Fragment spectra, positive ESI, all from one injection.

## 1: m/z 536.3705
{"peaks": [[536.372, 100, "precursor"], [519.500, 2], [519.368, 2], [518.495, 5], [518.362, 21, "C27H53NO6P+"], [507.363, 2], [475.311, 3], [465.189, 2], [399.762, 2], [397.358, 3], [396.359, 15], [395.354, 68, "C25H47O3+"], [365.362, 3], [364.361, 9, "C24H46NO+"], [357.240, 3], [341.308, 2], [337.203, 2], [321.315, 6, "C22H41O+"], [282.280, 3, "C18H36NO+"], [264.276, 2], [263.259, 2], [262.254, 10, "C18H32N+"], [216.067, 3], [158.114, 2], [155.012, 4, "C3H8O5P+"], [123.117, 2], [117.092, 2], [81.069, 3]]}
Identity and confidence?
LPE 22:1, C27H54NO7P, [M+H]+; lysophosphatidylethanolamine by its class-specific fragments. tR 9.9 min.

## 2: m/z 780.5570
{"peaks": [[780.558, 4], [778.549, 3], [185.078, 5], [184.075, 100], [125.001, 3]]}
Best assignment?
Level 3: PC 36:5 | C44H78NO8P | [M+H]+. tR 11.3 min.

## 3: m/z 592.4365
{"peaks": [[592.432, 100, "precursor"], [589.566, 5], [576.375, 4], [574.427, 11, "C31H61NO6P+"], [534.259, 5], [533.256, 16], [505.220, 8], [492.219, 4], [445.208, 4], [440.767, 3], [422.368, 4], [410.391, 4], [409.370, 29, "C26H49O3+"], [376.356, 3], [321.206, 3], [298.316, 7], [291.222, 9], [185.079, 7], [184.075, 96], [175.137, 6], [173.025, 4], [155.005, 4], [125.001, 8, "C2H6O4P+"], [105.112, 7], [104.108, 31, "C5H14NO+"], [88.038, 4, "C3H6NO2+"], [86.101, 5], [83.087, 4]]}
What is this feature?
lysophosphatidylcholine; LPC 23:1; C31H62NO7P; [M+H]+. The chain is known only by its carbons and double bonds. tR 10.5 min.

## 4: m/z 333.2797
{"peaks": [[333.278, 100, "precursor"], [315.270, 9, "C22H35O+"], [297.265, 6], [263.203, 4, "C17H27O2+"], [251.200, 5, "C16H27O2+"], [250.192, 4], [249.180, 10], [235.171, 4, "C15H23O2+"], [221.153, 5, "C14H21O2+"], [205.194, 9, "C15H25+"], [199.147, 4], [189.129, 4, "C13H17O+"], [179.180, 4, "C13H23+"], [177.164, 6, "C13H21+"], [171.115, 3], [163.153, 13], [161.135, 4], [155.104, 4], [151.148, 5, "C11H19+"], [149.131, 4], [135.118, 21, "C10H15+"], [121.102, 17, "C9H13+"], [121.063, 6], [107.088, 4], [95.087, 7], [93.072, 5], [81.070, 11, "C6H9+"], [79.054, 5, "C6H7+"]]}
Best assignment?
Ion formula C22H37O2+; adduct and structure open. tR 10.8 min.

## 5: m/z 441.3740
{"peaks": [[441.373, 100, "precursor"], [424.365, 14], [423.363, 50, "C30H47O+"], [247.208, 12, "C17H27O+"], [233.190, 12, "C16H25O+"], [229.196, 11, "C17H25+"], [221.192, 15, "C15H25O+"], [219.175, 8, "C15H23O+"], [217.196, 7, "C16H25+"], [215.180, 10, "C16H23+"], [207.176, 7, "C14H23O+"], [203.181, 16, "C15H23+"], [201.163, 6, "C15H21+"], [195.174, 6, "C13H23O+"], [193.160, 6, "C13H21O+"], [191.178, 5, "C14H23+"], [189.165, 10, "C14H21+"], [177.166, 7, "C13H21+"], [175.149, 9, "C13H19+"], [163.150, 16], [161.134, 9, "C12H17+"], [149.133, 4, "C11H17+"], [135.118, 8, "C10H15+"], [133.102, 7, "C10H13+"], [123.119, 5], [121.103, 6, "C9H13+"], [111.081, 4, "C7H11O+"], [95.087, 10, "C7H11+"]]}
What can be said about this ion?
Ion formula C30H49O2+; adduct and structure open. Class: Prenol lipids. tR 9.1 min.

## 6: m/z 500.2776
{"peaks": [[500.277, 16, "precursor"], [469.321, 7], [468.310, 6], [450.303, 7], [426.228, 4], [361.272, 5], [360.266, 21, "C19H39NO3P+"], [359.260, 100, "C23H35O3+"], [359.194, 5], [349.244, 3], [328.265, 6, "C22H34NO+"], [325.089, 4], [267.178, 3], [216.076, 4], [198.053, 4], [187.144, 4], [184.073, 5, "C5H15NO4P+"], [175.146, 4], [159.119, 4], [147.119, 4], [143.080, 5], [129.061, 6], [121.101, 7, "C9H13+"], [119.086, 6, "C9H11+"], [107.088, 5], [104.107, 7, "C5H14NO+"], [91.057, 4], [81.071, 7, "C6H9+"]]}
Which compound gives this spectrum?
Ion formula C25H43NO7P+; adduct and structure open. Class: Glycerophospholipids. tR 7.5 min.

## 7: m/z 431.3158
{"peaks": [[431.312, 36, "precursor"], [414.316, 18], [413.304, 75, "C27H41O3+"], [396.304, 12], [395.293, 100, "C27H39O2+"], [371.148, 11], [333.021, 12], [273.220, 15, "C19H29O+"], [271.204, 17], [270.196, 12], [269.190, 14, "C19H25O+"], [255.210, 26, "C19H27+"], [254.200, 17], [253.196, 12, "C19H25+"], [217.147, 12], [197.133, 11, "C15H17+"], [182.107, 11], [173.135, 12], [160.113, 11], [159.114, 11], [157.101, 14, "C12H13+"], [147.118, 18, "C11H15+"], [141.096, 49], [129.068, 16], [119.089, 11], [115.131, 12], [113.059, 19, "C6H9O2+"], [85.067, 26]]}
Identity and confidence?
Ion formula C27H43O4+; adduct and structure open. Class: Steroids and steroid derivatives. tR 5.6 min.

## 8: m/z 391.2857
{"peaks": [[391.285, 100, "precursor"], [375.278, 3], [374.278, 22], [373.274, 98, "C24H37O3+"], [356.268, 15], [355.264, 94, "C24H35O2+"], [337.253, 12, "C24H33O+"], [319.244, 4, "C24H31+"], [255.211, 3], [241.195, 3], [227.181, 3], [213.163, 4, "C16H21+"], [207.139, 3], [201.163, 3], [199.150, 7, "C15H19+"], [195.140, 5, "C12H19O2+"], [187.148, 3], [181.124, 3], [177.129, 3], [173.134, 3], [161.134, 4, "C12H17+"], [159.118, 16, "C12H15+"], [147.117, 7, "C11H15+"], [145.101, 8, "C11H13+"], [135.118, 6, "C10H15+"], [133.102, 5, "C10H13+"], [119.088, 3], [105.070, 3]]}
What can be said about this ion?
Ion formula C24H39O4+; adduct and structure open. Class: Steroids and steroid derivatives. tR 6.2 min.

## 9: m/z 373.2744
{"peaks": [[373.276, 84, "precursor"], [356.265, 12], [355.439, 9], [355.264, 100, "C24H35O2+"], [338.254, 19], [337.253, 29, "C24H33O+"], [337.189, 8], [328.972, 15], [310.055, 8], [285.151, 8], [261.190, 11], [235.179, 9], [208.846, 10], [201.163, 15, "C15H21+"], [194.129, 8], [193.121, 8, "C12H17O2+"], [181.126, 8], [179.108, 8, "C11H15O2+"], [173.130, 11], [172.120, 10], [167.085, 8, "C13H11+"], [166.016, 10], [159.119, 20], [145.092, 9], [143.083, 11], [109.100, 12], [101.061, 8, "C5H9O2+"], [95.087, 10]]}
Annotation?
Ion formula C24H37O3+; adduct and structure open. Class: Steroids and steroid derivatives. tR 6.1 min.

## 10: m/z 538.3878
{"peaks": [[538.386, 79, "precursor"], [536.306, 16], [535.301, 59], [535.241, 6], [521.382, 5], [519.371, 5], [513.290, 5], [510.005, 5], [507.500, 6], [490.767, 5], [444.254, 5], [432.427, 5], [356.320, 6], [355.319, 9, "C22H43O3+"], [342.133, 5], [341.308, 8], [337.234, 6], [337.208, 5], [304.978, 5], [270.284, 5], [262.257, 11], [233.160, 5], [185.079, 7], [184.074, 100, "C5H15NO4P+"], [176.994, 6, "C5H6O5P+"], [169.083, 7], [140.070, 16, "C7H10NO2+"], [104.106, 15, "C5H14NO+"]]}
Annotation?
Fragments are those of a lysophosphatidylcholine. Mass fits LPC 19:0, C27H56NO7P, as [M+H]+. The spectrum gives chain length, not branching or attachment site. tR 9.5 min.

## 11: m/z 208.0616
{"peaks": [[208.062, 65, "precursor"], [197.055, 3], [191.058, 3], [190.050, 42, "C10H8NO3+"], [190.002, 2], [183.023, 4], [163.058, 19], [162.056, 100, "C9H8NO2+"], [144.046, 4, "C9H6NO+"], [144.000, 4], [134.062, 2], [117.057, 2], [116.051, 4, "C8H6N+"]]}
Identity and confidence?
Likely formula C10H9NO4 ([M+H]+, ion C10H10NO4+). tR 3.2 min.
Structure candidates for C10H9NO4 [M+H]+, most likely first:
- 2-(6-hydroxy-2-oxo-1,3-dihydroindol-3-yl)acetic acid, O=C(O)CC1C(=O)Nc2cc(O)ccc21: 8%
- 2-(7-hydroxy-2-oxo-1,3-dihydroindol-3-yl)acetic acid, O=C(O)CC1C(=O)Nc2c(O)cccc21: 7%
- 2-(5-hydroxy-2-oxo-1,3-dihydroindol-3-yl)acetic acid, O=C(O)CC1C(=O)Nc2ccc(O)cc21 (in silico): 5%
- something else: 80%

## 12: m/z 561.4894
{"peaks": [[561.485, 88, "precursor"], [559.383, 25], [558.489, 28], [543.483, 18], [501.328, 19], [281.249, 58, "C18H33O2+"], [264.241, 14], [263.237, 100, "C18H31O+"], [245.227, 52, "C18H29+"], [197.152, 13, "C12H21O2+"], [193.160, 15, "C13H21O+"], [189.164, 15, "C14H21+"], [185.155, 14, "C11H21O2+"], [179.144, 14, "C12H19O+"], [165.128, 17, "C11H17O+"], [161.131, 14], [153.130, 14], [147.119, 14], [133.102, 22, "C10H13+"], [125.134, 27, "C9H17+"], [121.102, 22, "C9H13+"], [119.086, 18, "C9H11+"], [111.118, 27, "C8H15+"], [109.102, 18, "C8H13+"], [104.109, 13], [97.102, 23, "C7H13+"], [83.088, 22], [81.071, 13, "C6H9+"]]}
Annotation?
Ion formula C36H65O4+; adduct and structure open. Class: Fatty Acyls. tR 10.3 min.

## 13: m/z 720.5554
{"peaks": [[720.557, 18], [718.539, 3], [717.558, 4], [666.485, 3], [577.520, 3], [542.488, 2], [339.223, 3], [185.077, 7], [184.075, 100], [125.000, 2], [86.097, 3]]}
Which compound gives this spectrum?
[M+H]+ of PC 31:0, C39H78NO8P (rule-based lipid annotation). Only the total of carbons and double bonds is known. tR 10.5 min.

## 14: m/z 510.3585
{"peaks": [[510.357, 100, "precursor"], [493.354, 6], [492.345, 22, "C25H51NO6P+"], [492.299, 2], [478.317, 2], [450.307, 2], [449.304, 4, "C23H46O6P+"], [399.773, 1], [398.760, 2], [370.342, 15], [369.338, 56, "C23H45O3+"], [341.306, 6, "C21H41O3+"], [339.346, 3], [338.343, 7, "C22H44NO+"], [337.206, 1], [270.275, 2], [216.061, 3], [173.019, 2], [163.009, 1], [155.009, 2], [150.947, 1], [142.028, 8], [95.088, 1], [85.103, 2], [81.070, 2]]}
What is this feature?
[M+H]+ of LPE 20:0, C25H52NO7P (rule-based lipid annotation). tR 9.8 min.

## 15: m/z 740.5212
{"peaks": [[740.525, 51, "precursor"], [737.583, 4], [736.587, 3], [725.548, 5], [604.547, 4], [603.526, 8], [602.508, 3], [601.545, 3], [601.506, 9], [600.505, 41], [599.503, 100, "C39H67O4+"], [599.448, 5, "C34H64O6P+"], [313.275, 28, "C19H37O3+"], [308.086, 3], [282.283, 4], [269.228, 3], [239.239, 3], [203.182, 5], [185.075, 5], [184.074, 40, "C5H15NO4P+"], [146.984, 4], [133.100, 3], [131.086, 3], [125.000, 3], [119.083, 4], [93.072, 3], [86.097, 4], [81.070, 3]]}
Which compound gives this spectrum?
Ion formula C41H75NO8P+; adduct and structure open. Class: Glycerophospholipids. tR 10.4 min.

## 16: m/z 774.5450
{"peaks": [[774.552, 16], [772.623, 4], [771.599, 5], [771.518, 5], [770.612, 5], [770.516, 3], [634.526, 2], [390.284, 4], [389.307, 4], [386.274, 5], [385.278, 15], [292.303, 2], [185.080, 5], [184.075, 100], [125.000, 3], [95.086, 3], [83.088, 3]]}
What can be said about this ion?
Ion formula C45H77NO7P+; adduct and structure open. Class: Glycerophospholipids. tR 11.0 min.

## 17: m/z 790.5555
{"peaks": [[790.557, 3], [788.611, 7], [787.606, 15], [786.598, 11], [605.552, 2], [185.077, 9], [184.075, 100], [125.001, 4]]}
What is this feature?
Likely formula C42H80NO10P ([M+H]+, ion C42H81NO10P+). Class: Glycerophospholipids. tR 11.0 min.

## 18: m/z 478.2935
{"peaks": [[478.295, 4, "precursor"], [464.313, 6], [339.290, 4], [338.276, 8], [337.276, 34, "C21H37O3+"], [299.252, 2], [258.112, 5], [185.080, 4], [184.074, 100, "C5H15NO4P+"], [125.002, 11], [104.108, 27, "C5H14NO+"]]}
Which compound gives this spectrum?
Ion formula C23H45NO7P+; adduct and structure open. Class: Glycerophospholipids. tR 7.8 min.

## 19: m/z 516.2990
{"peaks": [[516.296, 100, "precursor"], [498.293, 42, "C26H44NO6S+"], [481.285, 14], [480.278, 80, "C26H42NO5S+"], [462.268, 30, "C26H40NO4S+"], [451.023, 10], [342.976, 12], [337.257, 20], [321.006, 10], [319.246, 11, "C21H35S+"], [315.119, 11], [311.955, 12], [309.260, 17], [259.945, 10], [258.229, 13], [257.226, 13, "C19H29+"], [255.209, 44], [243.189, 10], [227.181, 13, "C17H23+"], [207.000, 13], [196.026, 27, "C8H6NO5+"], [178.174, 10], [169.101, 12, "C13H13+"], [168.169, 11], [159.113, 12], [145.098, 18], [135.112, 10], [126.024, 12]]}
Identity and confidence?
Likely formula C26H45NO7S ([M+H]+, ion C26H46NO7S+). tR 5.9 min.

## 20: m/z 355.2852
{"peaks": [[355.283, 49, "precursor"], [338.281, 9], [337.277, 35], [331.305, 8], [264.244, 18], [263.236, 100, "C18H31O+"], [263.183, 4], [246.234, 8], [245.228, 71, "C18H29+"], [191.172, 4], [189.165, 5, "C14H21+"], [181.158, 5, "C12H21O+"], [179.182, 14], [175.150, 7], [165.165, 14, "C12H21+"], [163.147, 7, "C12H19+"], [161.135, 7], [155.140, 6], [147.121, 10], [141.132, 9], [137.131, 4], [135.122, 6], [127.114, 7], [123.117, 14, "C9H15+"], [121.102, 8, "C9H13+"], [107.086, 6, "C8H11+"], [95.086, 17, "C7H11+"], [81.071, 10, "C6H9+"]]}
Annotation?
C21H38O4, [M+H]+: MG 18:2 or an isomer (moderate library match). Class: monoacylglycerol. tR 9.6 min.

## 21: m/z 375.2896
{"peaks": [[375.290, 8, "precursor"], [373.266, 6], [358.285, 24], [357.280, 100, "C24H37O2+"], [357.229, 9], [357.042, 5], [339.265, 11], [339.229, 6], [301.025, 13], [271.898, 9], [261.185, 10, "C17H25O2+"], [248.172, 8], [247.169, 6, "C16H23O2+"], [240.031, 6], [229.168, 6], [213.127, 6], [209.145, 5], [207.137, 7], [195.106, 7], [191.142, 7, "C13H19O+"], [175.151, 8], [163.153, 10], [147.117, 7, "C11H15+"], [145.099, 5], [145.068, 5], [135.121, 13], [128.844, 5], [121.103, 7]]}
What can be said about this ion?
Ion formula C24H39O3+; adduct and structure open. Class: Steroids and steroid derivatives. tR 7.0 min.

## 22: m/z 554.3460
{"peaks": [[554.345, 48, "precursor"], [552.410, 6], [537.345, 2], [536.336, 17, "C26H51NO8P+"], [536.264, 2], [450.303, 2], [449.304, 15, "C23H46O6P+"], [382.330, 9, "C23H44NO3+"], [371.351, 3], [370.342, 20], [369.338, 100, "C23H45O3+"], [295.300, 2], [260.053, 4, "C6H15NO8P+"], [184.075, 6], [173.020, 6, "C3H10O6P+"], [155.012, 9, "C3H8O5P+"], [107.056, 3], [106.051, 22, "C3H8NO3+"], [98.985, 3], [88.040, 11, "C3H6NO2+"]]}
Identity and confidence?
[M+H]+ of LPS 20:0, C26H52NO9P. tR 9.9 min.

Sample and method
Organism: Mus musculus
Acquired on: Bruker impact HD (Q-TOF)
Time: embryonic day 17.5
Material: colon
Project: Maternal and fetal metabolites during MIA (mouse) Streptomycin/control E17.5
Repository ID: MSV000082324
